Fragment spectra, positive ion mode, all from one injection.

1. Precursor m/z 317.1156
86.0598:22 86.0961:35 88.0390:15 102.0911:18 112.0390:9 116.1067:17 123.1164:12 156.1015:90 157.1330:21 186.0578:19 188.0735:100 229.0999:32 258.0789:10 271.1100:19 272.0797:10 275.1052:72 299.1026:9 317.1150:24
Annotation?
C13H21N2O5S+; most likely C13H20N2O5S as [M+H]+. No structure assigned. Observed at 2.9 min.
Peak assignments: 317.1150: C13H21N2O5S+ precursor; 275.1052: C11H19N2O4S+ (loss of C2H2O); 271.1100: C12H19N2O3S+ (loss of CH2O2); 258.0789: C11H16NO4S+ (loss of C2H5NO); 229.0999: C10H17N2O2S+ (loss of C3H4O3); 188.0735: C8H14NO2S+; 186.0578: C8H12NO2S+; 157.1330: C8H17N2O+; 156.1015: C8H14NO2+; 123.1164: C9H15+; 116.1067: C6H14NO+; 112.0390: C5H6NO2+; 102.0911: C5H12NO+; 88.0390: C3H6NO2+; 86.0961: C5H12N+; 86.0598: C4H8NO+

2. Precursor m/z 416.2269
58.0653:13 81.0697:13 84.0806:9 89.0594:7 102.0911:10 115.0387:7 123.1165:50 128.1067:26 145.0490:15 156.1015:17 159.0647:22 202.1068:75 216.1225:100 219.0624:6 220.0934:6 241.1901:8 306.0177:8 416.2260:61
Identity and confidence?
C20H34NO8+; most likely C20H33NO8 as [M+H]+. No structure assigned. Observed at 2.9 min.
Peak assignments: 416.2260: C20H34NO8+ precursor; 216.1225: C10H18NO4+; 202.1068: C9H16NO4+; 159.0647: C7H11O4+; 156.1015: C8H14NO2+; 145.0490: C6H9O4+; 128.1067: C7H14NO+; 123.1165: C9H15+; 115.0387: C5H7O3+; 102.0911: C5H12NO+; 89.0594: C4H9O2+; 84.0806: C5H10N+; 81.0697: C6H9+; 58.0653: C3H8N+

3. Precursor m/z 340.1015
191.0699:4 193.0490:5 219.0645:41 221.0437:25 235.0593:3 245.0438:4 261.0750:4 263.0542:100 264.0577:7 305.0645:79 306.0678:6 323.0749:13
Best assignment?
C15H18NO8+; most likely C15H14O8 as [M+NH4]+. No structure assigned. Observed at 3.0 min.
Peak assignments: 323.0749: C15H15O8+ (loss of NH3); 305.0645: C15H13O7+ (loss of H2O + NH3); 263.0542: C13H11O6+ (loss of C2H7NO2); 221.0437: C11H9O5+; 219.0645: C12H11O4+; 193.0490: C10H9O4+; 191.0699: C11H11O3+

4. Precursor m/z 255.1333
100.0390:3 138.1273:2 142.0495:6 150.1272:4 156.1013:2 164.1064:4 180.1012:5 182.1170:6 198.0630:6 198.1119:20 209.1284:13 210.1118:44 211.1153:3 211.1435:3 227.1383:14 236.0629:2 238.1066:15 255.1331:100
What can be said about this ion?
C12H19N2O4+; most likely C12H18N2O4 as [M+H]+. No structure assigned. Observed at 3.0 min.
Peak assignments: 255.1331: C12H19N2O4+ precursor; 238.1066: C12H16NO4+ (loss of NH3); 227.1383: C11H19N2O3+ (loss of CO); 211.1435: C11H19N2O2+ (loss of CO2); 210.1118: C11H16NO3+ (loss of CH3NO); 209.1284: C11H17N2O2+ (loss of CH2O2); 198.1119: C10H16NO3+ (loss of C2H3NO); 198.0630: C8H10N2O4+•; 182.1170: C10H16NO2+ (loss of C2H3NO2); 180.1012: C10H14NO2+ (loss of C2H5NO2); 164.1064: C10H14NO+ (loss of C2H5NO3); 156.1013: C8H14NO2+ (loss of C4H5NO2); 150.1272: C10H16N+; 142.0495: C6H8NO3+; 138.1273: C9H16N+; 100.0390: C4H6NO2+

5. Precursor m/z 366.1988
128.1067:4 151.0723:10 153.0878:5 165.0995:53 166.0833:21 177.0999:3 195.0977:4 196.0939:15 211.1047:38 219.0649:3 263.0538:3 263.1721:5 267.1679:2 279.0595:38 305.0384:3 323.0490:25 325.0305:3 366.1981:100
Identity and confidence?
C16H29N3NaO5+; most likely C16H29N3O5 as [M+Na]+. No structure assigned. Observed at 3.0 min.
Peak assignments: 366.1981: C16H29N3NaO5+ precursor; 267.1679: C12H24N2NaO3+ (loss of C4H5NO2); 263.1721: C13H24N2NaO2+; 211.1047: C8H16N2NaO3+; 196.0939: C8H15NNaO3+; 177.0999: C8H14N2NaO+; 166.0833: C7H13NNaO2+; 165.0995: C7H14N2NaO+; 153.0878: C7H14NaO2+; 151.0723: C7H12NaO2+; 128.1067: C7H14NO+
Candidates for C16H29N3O5 [M+Na]+, with the chance of each: CC(=O)NCCCCC(NC(=O)C(CC(C)C)NC(C)=O)C(=O)O (in silico) (0.11); CCC(C)C(NC(C)=O)C(=O)NC(CCCCNC(C)=O)C(=O)O (in silico) (0.05); something else (0.84)

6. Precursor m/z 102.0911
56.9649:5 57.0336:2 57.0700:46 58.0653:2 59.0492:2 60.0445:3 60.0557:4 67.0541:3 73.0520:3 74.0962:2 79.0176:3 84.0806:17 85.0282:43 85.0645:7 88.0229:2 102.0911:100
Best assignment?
Composition C5H12NO+; not identified further. Observed at 3.0 min.
Peak assignments: 102.0911: C5H12NO+ precursor; 85.0645: C5H9O+ (loss of NH3); 84.0806: C5H10N+ (loss of H2O); 74.0962: C4H12N+ (loss of CO); 67.0541: C5H7+ (loss of H2O + NH3); 60.0445: C2H6NO+ (loss of C3H6); 59.0492: C3H7O+ (loss of C2H5N); 57.0700: C4H9+ (loss of CH3NO); 57.0336: C3H5O+ (loss of C2H7N)

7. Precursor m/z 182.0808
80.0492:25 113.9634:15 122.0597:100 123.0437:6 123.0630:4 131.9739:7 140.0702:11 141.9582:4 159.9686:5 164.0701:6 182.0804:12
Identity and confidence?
C9H12NO3+; most likely C9H11NO3 as [M+H]+. No structure assigned. Observed at 3.1 min.
Peak assignments: 182.0804: C9H12NO3+ precursor; 164.0701: C9H10NO2+ (loss of H2O); 140.0702: C7H10NO2+ (loss of C2H2O); 123.0437: C7H7O2+ (loss of C2H5NO); 122.0597: C7H8NO+ (loss of C2H4O2); 80.0492: C5H6N+

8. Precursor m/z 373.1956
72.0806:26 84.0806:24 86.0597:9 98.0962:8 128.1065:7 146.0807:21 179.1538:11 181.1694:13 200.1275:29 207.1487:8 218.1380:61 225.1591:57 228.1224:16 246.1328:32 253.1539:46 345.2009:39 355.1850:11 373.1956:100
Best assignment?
C17H29N2O7+; most likely C17H28N2O7 as [M+H]+. No structure assigned. Observed at 3.1 min.
Peak assignments: 373.1956: C17H29N2O7+ precursor; 355.1850: C17H27N2O6+ (loss of H2O); 345.2009: C16H29N2O6+ (loss of CO); 253.1539: C13H21N2O3+; 246.1328: C11H20NO5+; 228.1224: C11H18NO4+; 225.1591: C12H21N2O2+; 218.1380: C10H20NO4+; 207.1487: C12H19N2O+; 200.1275: C10H18NO3+; 181.1694: C11H21N2+; 179.1538: C11H19N2+; 146.0807: C6H12NO3+; 128.1065: C7H14NO+; 98.0962: C6H12N+; 86.0597: C4H8NO+; 84.0806: C5H10N+; 72.0806: C4H10N+

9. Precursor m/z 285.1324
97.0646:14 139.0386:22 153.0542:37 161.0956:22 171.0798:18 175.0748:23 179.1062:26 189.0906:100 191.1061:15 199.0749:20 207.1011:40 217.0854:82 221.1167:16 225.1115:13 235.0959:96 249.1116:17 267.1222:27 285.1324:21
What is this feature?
Composition C14H21O6+; not identified further. Observed at 3.1 min.
Peak assignments: 285.1324: C14H21O6+ precursor; 267.1222: C14H19O5+ (loss of H2O); 249.1116: C14H17O4+ (loss of 2 H2O); 235.0959: C13H15O4+ (loss of CH6O2); 225.1115: C12H17O4+ (loss of C2H4O2); 221.1167: C13H17O3+ (loss of CH2O2 + H2O); 217.0854: C13H13O3+ (loss of CH8O3); 207.1011: C12H15O3+ (loss of C2H6O3); 199.0749: C13H11O2+ (loss of CH10O4); 191.1061: C12H15O2+ (loss of C2H6O4); 189.0906: C12H13O2+ (loss of C2H8O4); 179.1062: C11H15O2+; 175.0748: C11H11O2+; 171.0798: C12H11O+; 161.0956: C11H13O+; 153.0542: C8H9O3+; 139.0386: C7H7O3+; 97.0646: C6H9O+

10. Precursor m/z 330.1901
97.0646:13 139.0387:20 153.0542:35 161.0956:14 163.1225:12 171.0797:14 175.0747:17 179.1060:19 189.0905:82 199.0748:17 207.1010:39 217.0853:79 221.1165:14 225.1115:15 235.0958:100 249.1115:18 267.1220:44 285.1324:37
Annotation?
C16H28NO6+; most likely C16H24O6 as [M+NH4]+. No structure assigned. Observed at 3.1 min.
Peak assignments: 285.1324: C14H21O6+ (loss of C2H7N); 267.1220: C14H19O5+ (loss of C2H9NO); 249.1115: C14H17O4+ (loss of C2H11NO2); 235.0958: C13H15O4+ (loss of C3H13NO2); 225.1115: C12H17O4+; 221.1165: C13H17O3+; 217.0853: C13H13O3+; 199.0748: C13H11O2+; 179.1060: C11H15O2+; 175.0747: C11H11O2+; 171.0797: C12H11O+; 161.0956: C11H13O+; 153.0542: C8H9O3+; 139.0387: C7H7O3+; 97.0646: C6H9O+

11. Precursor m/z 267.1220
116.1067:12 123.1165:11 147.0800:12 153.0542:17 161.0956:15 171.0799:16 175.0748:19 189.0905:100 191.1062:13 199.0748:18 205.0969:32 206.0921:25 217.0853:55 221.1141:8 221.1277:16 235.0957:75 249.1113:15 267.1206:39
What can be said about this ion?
Composition C14H19O5+; not identified further. Possibly an in-source product of scan 9. Observed at 3.1 min.
Peak assignments: 267.1206: C14H19O5+ precursor; 249.1113: C14H17O4+ (loss of H2O); 235.0957: C13H15O4+ (loss of CH4O); 217.0853: C13H13O3+ (loss of CH6O2); 199.0748: C13H11O2+ (loss of CH8O3); 191.1062: C12H15O2+ (loss of C2H4O3); 189.0905: C12H13O2+ (loss of C2H6O3); 175.0748: C11H11O2+ (loss of C3H8O3); 171.0799: C12H11O+ (loss of C2H8O4); 161.0956: C11H13O+; 153.0542: C8H9O3+; 147.0800: C10H11O+; 123.1165: C9H15+

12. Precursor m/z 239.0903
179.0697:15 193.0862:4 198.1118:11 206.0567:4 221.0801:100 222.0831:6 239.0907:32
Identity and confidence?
C12H15O5+; most likely C12H14O5 as [M+H]+. No structure assigned. Observed at 3.1 min.
Peak assignments: 239.0907: C12H15O5+ precursor; 221.0801: C12H13O4+ (loss of H2O); 179.0697: C10H11O3+ (loss of C2H4O2)

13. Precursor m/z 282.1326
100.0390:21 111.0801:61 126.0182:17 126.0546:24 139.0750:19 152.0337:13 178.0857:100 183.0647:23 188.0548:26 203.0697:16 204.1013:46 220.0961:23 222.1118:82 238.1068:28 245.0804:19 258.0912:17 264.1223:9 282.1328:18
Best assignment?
C14H20NO5+; most likely C14H19NO5 as [M+H]+. No structure assigned. Observed at 3.2 min.
Peak assignments: 282.1328: C14H20NO5+ precursor; 264.1223: C14H18NO4+ (loss of H2O); 238.1068: C12H16NO4+ (loss of C2H4O); 222.1118: C12H16NO3+ (loss of C2H4O2); 220.0961: C12H14NO3+ (loss of C2H6O2); 204.1013: C12H14NO2+ (loss of C2H6O3); 203.0697: C12H11O3+ (loss of C2H9NO2); 188.0548: C7H10NO5+ (loss of C7H10); 183.0647: C9H11O4+ (loss of C5H9NO); 178.0857: C10H12NO2+; 152.0337: C7H6NO3+; 139.0750: C8H11O2+; 126.0546: C6H8NO2+; 126.0182: C5H4NO3+; 111.0801: C7H11O+; 100.0390: C4H6NO2+

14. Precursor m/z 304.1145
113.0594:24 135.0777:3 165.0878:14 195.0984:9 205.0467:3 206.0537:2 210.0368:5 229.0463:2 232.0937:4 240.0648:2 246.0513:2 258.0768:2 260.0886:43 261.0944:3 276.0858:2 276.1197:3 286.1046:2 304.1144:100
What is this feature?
C14H19NNaO5+; most likely C14H19NO5 as [M+Na]+. No structure assigned. Observed at 3.2 min.
Peak assignments: 304.1144: C14H19NNaO5+ precursor; 286.1046: C14H17NNaO4+ (loss of H2O); 276.1197: C13H19NNaO4+ (loss of CO); 260.0886: C12H15NNaO4+ (loss of C2H4O); 232.0937: C11H15NNaO3+ (loss of C3H4O2); 210.0368: C7H9NNaO5+ (loss of C7H10); 205.0467: C9H10NaO4+ (loss of C5H9NO); 195.0984: C9H16NaO3+; 165.0878: C8H14NaO2+; 135.0777: C7H12NaO+; 113.0594: C6H9O2+

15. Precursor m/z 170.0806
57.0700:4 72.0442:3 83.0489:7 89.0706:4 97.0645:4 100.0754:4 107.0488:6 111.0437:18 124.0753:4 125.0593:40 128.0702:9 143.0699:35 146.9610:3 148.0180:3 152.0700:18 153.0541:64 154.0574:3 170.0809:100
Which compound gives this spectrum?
Composition C8H12NO3+; not identified further. Observed at 3.2 min.
Peak assignments: 170.0809: C8H12NO3+ precursor; 153.0541: C8H9O3+ (loss of NH3); 152.0700: C8H10NO2+ (loss of H2O); 143.0699: C7H11O3+ (loss of HCN); 128.0702: C6H10NO2+ (loss of C2H2O); 125.0593: C7H9O2+ (loss of CH3NO); 124.0753: C7H10NO+ (loss of CH2O2); 111.0437: C6H7O2+ (loss of C2H5NO); 107.0488: C7H7O+ (loss of CH5NO2); 100.0754: C5H10NO+ (loss of C3H2O2); 97.0645: C6H9O+ (loss of C2H3NO2); 83.0489: C5H7O+ (loss of C3H5NO2); 72.0442: C3H6NO+ (loss of C5H6O2); 57.0700: C4H9+

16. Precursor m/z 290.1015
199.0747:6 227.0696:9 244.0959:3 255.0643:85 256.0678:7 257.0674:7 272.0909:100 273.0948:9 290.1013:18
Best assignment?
Composition C15H16NO5+; not identified further. Observed at 3.2 min.
Peak assignments: 290.1013: C15H16NO5+ precursor; 272.0909: C15H14NO4+ (loss of H2O); 255.0643: C15H11O4+ (loss of H2O + NH3); 227.0696: C14H11O3+ (loss of CH5NO2); 199.0747: C13H11O2+ (loss of C2H5NO3)

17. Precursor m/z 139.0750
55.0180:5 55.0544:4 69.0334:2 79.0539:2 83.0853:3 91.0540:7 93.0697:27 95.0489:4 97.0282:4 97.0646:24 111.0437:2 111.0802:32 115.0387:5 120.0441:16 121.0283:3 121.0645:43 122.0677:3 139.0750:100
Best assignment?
Composition C8H11O2+; not identified further. Observed at 3.2 min.
Peak assignments: 139.0750: C8H11O2+ precursor; 121.0645: C8H9O+ (loss of H2O); 111.0802: C7H11O+ (loss of CO); 111.0437: C6H7O2+ (loss of C2H4); 97.0646: C6H9O+ (loss of C2H2O); 97.0282: C5H5O2+ (loss of C3H6); 95.0489: C6H7O+ (loss of C2H4O); 93.0697: C7H9+ (loss of CH2O2); 91.0540: C7H7+ (loss of CH4O2); 83.0853: C6H11+ (loss of C2O2); 79.0539: C6H7+ (loss of C2H4O2); 69.0334: C4H5O+ (loss of C4H6O); 55.0544: C4H7+ (loss of C4H4O2); 55.0180: C3H3O+ (loss of C5H8O)

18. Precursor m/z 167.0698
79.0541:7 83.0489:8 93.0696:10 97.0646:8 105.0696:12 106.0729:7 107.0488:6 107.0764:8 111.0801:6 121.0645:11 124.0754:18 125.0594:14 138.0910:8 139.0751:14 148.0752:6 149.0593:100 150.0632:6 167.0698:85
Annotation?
Composition C9H11O3+; not identified further. Observed at 3.2 min.
Peak assignments: 167.0698: C9H11O3+ precursor; 149.0593: C9H9O2+ (loss of H2O); 139.0751: C8H11O2+ (loss of CO); 125.0594: C7H9O2+ (loss of C2H2O); 121.0645: C8H9O+ (loss of CH2O2); 111.0801: C7H11O+ (loss of C2O2); 107.0488: C7H7O+ (loss of C2H4O2); 105.0696: C8H9+ (loss of CH2O3); 97.0646: C6H9O+ (loss of C3H2O2); 93.0696: C7H9+ (loss of C2H2O3); 83.0489: C5H7O+ (loss of C4H4O2); 79.0541: C6H7+ (loss of C3H4O3)

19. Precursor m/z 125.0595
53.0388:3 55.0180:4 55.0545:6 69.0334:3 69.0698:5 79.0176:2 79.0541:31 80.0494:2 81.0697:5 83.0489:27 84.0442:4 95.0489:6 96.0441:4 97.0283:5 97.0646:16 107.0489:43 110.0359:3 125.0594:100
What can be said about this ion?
Composition C7H9O2+; not identified further. Observed at 3.3 min.
Peak assignments: 125.0594: C7H9O2+ precursor; 107.0489: C7H7O+ (loss of H2O); 97.0646: C6H9O+ (loss of CO); 97.0283: C5H5O2+ (loss of C2H4); 95.0489: C6H7O+ (loss of CH2O); 83.0489: C5H7O+ (loss of C2H2O); 81.0697: C6H9+ (loss of CO2); 79.0541: C6H7+ (loss of CH2O2); 79.0176: C5H3O+ (loss of C2H6O); 69.0698: C5H9+ (loss of C2O2); 69.0334: C4H5O+ (loss of C3H4O); 55.0545: C4H7+ (loss of C3H2O2); 55.0180: C3H3O+ (loss of C4H6O); 53.0388: C4H5+ (loss of C3H4O2)

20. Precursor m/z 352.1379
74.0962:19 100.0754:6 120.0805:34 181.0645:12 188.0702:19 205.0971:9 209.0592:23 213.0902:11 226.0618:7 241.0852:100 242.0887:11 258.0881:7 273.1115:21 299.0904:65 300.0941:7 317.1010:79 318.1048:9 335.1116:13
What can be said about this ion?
Composition C17H22NO7+; not identified further. Observed at 3.3 min.
Peak assignments: 335.1116: C17H19O7+ (loss of NH3); 317.1010: C17H17O6+ (loss of H2O + NH3); 299.0904: C17H15O5+ (loss of 2 H2O + NH3); 273.1115: C16H17O4+ (loss of CH5NO3); 241.0852: C15H13O3+; 213.0902: C14H13O2+; 209.0592: C14H9O2+; 188.0702: C11H10NO2+; 181.0645: C13H9O+

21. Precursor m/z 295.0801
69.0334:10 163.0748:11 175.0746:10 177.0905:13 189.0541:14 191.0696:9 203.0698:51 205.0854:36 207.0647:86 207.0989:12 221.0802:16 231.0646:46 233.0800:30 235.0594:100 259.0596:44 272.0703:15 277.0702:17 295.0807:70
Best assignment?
Composition C14H15O7+; not identified further. Observed at 3.3 min.
Peak assignments: 295.0807: C14H15O7+ precursor; 277.0702: C14H13O6+ (loss of H2O); 259.0596: C14H11O5+ (loss of 2 H2O); 235.0594: C12H11O5+ (loss of C2H4O2); 233.0800: C13H13O4+ (loss of CH2O3); 231.0646: C13H11O4+ (loss of CH2O2 + H2O); 221.0802: C12H13O4+ (loss of C2H2O3); 207.0647: C11H11O4+ (loss of C3H4O3); 205.0854: C12H13O3+ (loss of C2H2O4); 203.0698: C12H11O3+ (loss of C2H4O4); 191.0696: C11H11O3+; 189.0541: C11H9O3+; 177.0905: C11H13O2+; 175.0746: C11H11O2+; 163.0748: C10H11O2+; 69.0334: C4H5O+

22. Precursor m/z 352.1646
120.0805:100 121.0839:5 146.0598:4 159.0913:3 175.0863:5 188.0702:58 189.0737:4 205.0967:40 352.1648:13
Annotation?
Neutral formula C20H21N3O3 ([M+H]+); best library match H-phe-trp-oh, SMILES NC(Cc1ccccc1)C(=O)NC(Cc1c[nH]c2ccccc12)C(=O)O. Observed at 3.3 min.
Peak assignments: 352.1648: C20H22N3O3+ precursor; 205.0967: C11H13N2O2+; 188.0702: C11H10NO2+; 175.0863: C10H11N2O+; 159.0913: C10H11N2+ tryptophan immonium; 146.0598: C9H8NO+; 120.0805: C8H10N+ phenylalanine immonium

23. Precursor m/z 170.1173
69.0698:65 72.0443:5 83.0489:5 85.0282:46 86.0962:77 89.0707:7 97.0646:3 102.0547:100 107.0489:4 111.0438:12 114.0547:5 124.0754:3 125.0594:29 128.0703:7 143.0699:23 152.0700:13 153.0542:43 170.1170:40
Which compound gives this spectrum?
Composition C9H16NO2+; not identified further. Observed at 3.3 min.
Peak assignments: 170.1170: C9H16NO2+ precursor; 128.0703: C6H10NO2+ (loss of C3H6); 125.0594: C7H9O2+ (loss of C2H7N); 114.0547: C5H8NO2+ (loss of C4H8); 111.0438: C6H7O2+ (loss of C3H9N); 107.0489: C7H7O+ (loss of C2H9NO); 102.0547: C4H8NO2+ (loss of C5H8); 86.0962: C5H12N+ (loss of C4H4O2); 85.0282: C4H5O2+ (loss of C5H11N); 83.0489: C5H7O+ (loss of C4H9NO); 72.0443: C3H6NO+ (loss of C6H10O); 69.0698: C5H9+

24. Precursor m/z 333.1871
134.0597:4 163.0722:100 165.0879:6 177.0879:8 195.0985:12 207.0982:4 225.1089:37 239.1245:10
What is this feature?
C12H25N6O5+; most likely C12H24N6O5 as [M+H]+. No structure assigned. Observed at 3.3 min.
Peak assignments: 239.1245: C9H15N6O2+ (loss of C3H10O3); 177.0879: C7H9N6+; 165.0879: C6H9N6+; 163.0722: C6H7N6+; 134.0597: C8H8NO+
Candidates for C12H24N6O5 [M+H]+, with the chance of each: COCN(COC)c1nc(NCO)nc(N(COC)COC)n1 (0.47); COCNc1nc(N(CO)COC)nc(N(COC)COC)n1 (0.30); something else (0.23)

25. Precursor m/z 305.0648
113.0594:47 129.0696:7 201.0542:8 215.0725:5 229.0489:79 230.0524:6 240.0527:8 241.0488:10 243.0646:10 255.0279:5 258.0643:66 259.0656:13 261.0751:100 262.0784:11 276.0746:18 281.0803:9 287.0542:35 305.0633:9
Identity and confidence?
C15H13O7+; most likely C15H12O7 as [M+H]+. No structure assigned. Observed at 3.4 min.
Peak assignments: 305.0633: C15H13O7+ precursor; 287.0542: C15H11O6+ (loss of H2O); 261.0751: C14H13O5+ (loss of CO2); 243.0646: C14H11O4+ (loss of CH2O3); 241.0488: C14H9O4+ (loss of CH2O2 + H2O); 229.0489: C13H9O4+ (loss of C2H4O3); 201.0542: C12H9O3+; 129.0696: C10H9+

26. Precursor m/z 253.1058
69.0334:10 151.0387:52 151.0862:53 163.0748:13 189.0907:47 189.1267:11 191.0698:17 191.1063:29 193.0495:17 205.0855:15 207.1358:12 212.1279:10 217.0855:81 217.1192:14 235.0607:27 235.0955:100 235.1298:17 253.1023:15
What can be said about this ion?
C13H17O5+; most likely C13H16O5 as [M+H]+. No structure assigned. Observed at 3.4 min.
Peak assignments: 235.0955: C13H15O4+ (loss of H2O); 217.0855: C13H13O3+ (loss of 2 H2O); 205.0855: C12H13O3+ (loss of CH4O2); 193.0495: C10H9O4+ (loss of C3H8O); 191.1063: C12H15O2+ (loss of CH2O3); 191.0698: C11H11O3+ (loss of C2H6O2); 189.0907: C12H13O2+ (loss of CH2O2 + H2O); 163.0748: C10H11O2+ (loss of C3H6O3); 151.0387: C8H7O3+; 69.0334: C4H5O+

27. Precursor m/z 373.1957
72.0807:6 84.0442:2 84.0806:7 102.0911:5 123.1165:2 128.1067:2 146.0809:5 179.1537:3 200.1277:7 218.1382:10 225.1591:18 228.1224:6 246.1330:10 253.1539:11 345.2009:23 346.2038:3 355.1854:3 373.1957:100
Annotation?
Composition C17H29N2O7+; not identified further. Observed at 3.4 min.
Peak assignments: 373.1957: C17H29N2O7+ precursor; 355.1854: C17H27N2O6+ (loss of H2O); 345.2009: C16H29N2O6+ (loss of CO); 253.1539: C13H21N2O3+; 246.1330: C11H20NO5+; 228.1224: C11H18NO4+; 225.1591: C12H21N2O2+; 218.1382: C10H20NO4+; 200.1277: C10H18NO3+; 179.1537: C11H19N2+; 146.0809: C6H12NO3+; 128.1067: C7H14NO+; 123.1165: C9H15+; 102.0911: C5H12NO+; 84.0806: C5H10N+; 84.0442: C4H6NO+; 72.0807: C4H10N+

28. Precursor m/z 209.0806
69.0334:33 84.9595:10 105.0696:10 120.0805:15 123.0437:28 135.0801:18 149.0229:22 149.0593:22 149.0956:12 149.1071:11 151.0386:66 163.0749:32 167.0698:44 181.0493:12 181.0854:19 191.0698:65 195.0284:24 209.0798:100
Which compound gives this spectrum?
Precursor ion composition C11H13O4+; no structure assigned. Observed at 3.4 min.
Peak assignments: 209.0798: C11H13O4+ precursor; 191.0698: C11H11O3+ (loss of H2O); 181.0854: C10H13O3+ (loss of CO); 181.0493: C9H9O4+ (loss of C2H4); 167.0698: C9H11O3+ (loss of C2H2O); 163.0749: C10H11O2+ (loss of CH2O2); 151.0386: C8H7O3+ (loss of C3H6O); 149.0593: C9H9O2+ (loss of C2H4O2); 149.0229: C8H5O3+ (loss of C3H8O); 135.0801: C9H11O+ (loss of C2H2O3); 123.0437: C7H7O2+ (loss of C4H6O2); 105.0696: C8H9+; 69.0334: C4H5O+

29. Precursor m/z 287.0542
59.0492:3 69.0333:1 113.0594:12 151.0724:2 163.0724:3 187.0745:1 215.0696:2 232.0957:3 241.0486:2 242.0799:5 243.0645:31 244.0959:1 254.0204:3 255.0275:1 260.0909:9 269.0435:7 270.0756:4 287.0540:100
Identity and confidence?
Composition C15H11O6+; not identified further. Observed at 3.5 min.
Peak assignments: 287.0540: C15H11O6+ precursor; 269.0435: C15H9O5+ (loss of H2O); 243.0645: C14H11O4+ (loss of CO2); 241.0486: C14H9O4+ (loss of CH2O2); 215.0696: C13H11O3+ (loss of C2O3); 187.0745: C12H11O2+ (loss of C3O4)

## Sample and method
Species: Alternaria
Mass spectrometer: Q Exactive
Time: 3 weeks
Extract: ethyl acetate
Method: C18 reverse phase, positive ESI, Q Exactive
Material: fungal culture extract
Title: Chemical and Genetic Fungal Diversity
Keywords: LCMS, ALTERNARIA
Accession: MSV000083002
